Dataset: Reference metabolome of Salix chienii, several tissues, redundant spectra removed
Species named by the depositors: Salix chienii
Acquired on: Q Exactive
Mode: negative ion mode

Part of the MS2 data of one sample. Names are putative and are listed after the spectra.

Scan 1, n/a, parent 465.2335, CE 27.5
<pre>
#1 (59.014, 100) = C2H3O2-
#2 (71.014, 6) = C3H3O2-
#3 (89.024, 10) = C3H5O3-
#4 (101.024, 4)
#5 (119.035, 5) = C4H7O4-
#6 (179.056, 5) = C6H11O6-
#7 (405.212, 5)
</pre>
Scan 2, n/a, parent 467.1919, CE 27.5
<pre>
#1 (57.034, 2) = C3H5O-
#2 (59.014, 31) = C2H3O2-
#3 (61.988, 5)
#4 (71.014, 32) = C3H3O2-
#5 (73.029, 5) = C3H5O2-
#6 (81.071, 2) = C6H9-
#7 (83.050, 3) = C5H7O-
#8 (85.029, 6) = C4H5O2-
#9 (89.025, 8) = C3H5O3-
#10 (93.034, 4) = C6H5O-
#11 (96.960, 2)
#12 (97.029, 6) = C5H5O2-
#13 (98.037, 4)
#14 (99.009, 2) = C4H3O3-
#15 (101.024, 9) = C4H5O3-
#16 (109.030, 3) = C6H5O2-
#17 (113.024, 6) = C5H5O3-
#18 (117.035, 2) = C8H5O-
#19 (119.035, 4) = C4H7O4-
#20 (121.029, 3) = C7H5O2-
#21 (121.066, 4) = C8H9O-
#22 (121.102, 44) = C9H13-
#23 (125.024, 11) = C6H5O3-
#24 (145.029, 7) = C9H5O2-
#25 (145.102, 9) = C11H13-
#26 (151.076, 2)
#27 (161.097, 7) = C11H13O-
#28 (163.113, 50) = C11H15O-
#29 (164.115, 3)
#30 (165.092, 57) = C10H13O2-
#31 (179.108, 10) = C11H15O2-
#32 (207.102, 52) = C12H15O3-
#33 (237.112, 7)
#34 (267.124, 10) = C14H19O5-
#35 (319.103, 16) = C13H19O9- (loss of C10H12O)
#36 (467.191, 100) = C23H31O10- precursor
</pre>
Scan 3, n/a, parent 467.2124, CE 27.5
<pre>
#1 (57.034, 14) = C3H5O-
#2 (59.014, 94) = C2H3O2-
#3 (71.014, 32) = C3H3O2-
#4 (73.029, 19) = C3H5O2-
#5 (85.030, 17) = C4H5O2-
#6 (87.009, 9) = C3H3O3-
#7 (89.024, 31) = C3H5O3-
#8 (93.035, 14) = C6H5O-
#9 (99.045, 9) = C5H7O2-
#10 (101.024, 44) = C4H5O3-
#11 (103.040, 18) = C4H7O3-
#12 (113.024, 7) = C5H5O3-
#13 (115.040, 7) = C5H7O3-
#14 (119.035, 13) = C4H7O4-
#15 (125.024, 9) = C6H5O3-
#16 (131.034, 9) = C5H7O4-
#17 (143.035, 11) = C6H7O4-
#18 (145.051, 6) = C6H9O4-
#19 (160.063, 6)
#20 (161.072, 18)
#21 (163.061, 58) = C6H11O5-
#22 (173.045, 10) = C7H9O5-
#23 (175.088, 9)
#24 (189.067, 32)
#25 (191.056, 100) = C7H11O6-
#26 (203.082, 13)
#27 (205.071, 19)
#28 (229.097, 8)
#29 (257.082, 5)
#30 (265.093, 6) = C10H17O8-
#31 (302.033, 5)
#32 (304.039, 5)
#33 (305.114, 23)
#34 (323.124, 46)
#35 (407.192, 30) = C18H31O10- (loss of C2H4O2)
#36 (449.145, 10)
</pre>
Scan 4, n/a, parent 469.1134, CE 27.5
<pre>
#1 (105.034, 4)
#2 (133.029, 9) = C8H5O2-
#3 (177.019, 100) = C9H5O4-
#4 (178.022, 3)
#5 (469.113, 10) = C24H21O10- precursor
</pre>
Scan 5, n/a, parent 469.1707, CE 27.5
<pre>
#1 (57.034, 64) = C3H5O-
#2 (59.014, 9) = C2H3O2-
#3 (71.014, 5) = C3H3O2-
#4 (99.045, 41) = C5H7O2-
#5 (101.024, 12) = C4H5O3-
#6 (125.024, 20) = C6H5O3-
#7 (148.053, 100) = C9H8O2-•
#8 (149.056, 4)
#9 (161.045, 5) = C6H9O5-
#10 (163.076, 95) = C10H11O2-
#11 (164.080, 4)
</pre>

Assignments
1 (465.2335): Ion formula C21H37O11-; adduct and structure open. Confidence 0.99.
2 (467.1919): Ion C23H31O10-, likely [M-H]- of C23H32O10; structure open.
3 (467.2124): Ion formula C20H35O12-; adduct and structure open. Likely class: Fatty Acyls. Confidence 1.00.
4 (469.1134): Ion C24H21O10-, likely [M-H]- of C24H22O10; structure open. Confidence 0.96.
5 (469.1707): Ion C22H29O11-, likely [M-H]- of C22H30O11; structure open. Likely class: Saccharolipids.
Chance of each structure for C22H30O11 [M-H]-: C=CCc1ccc(OC2OC(COC(=O)CC(C)(O)CC(=O)O)C(O)C(O)C2O)c(OC)c1 (in silico) 0.15; other 0.85
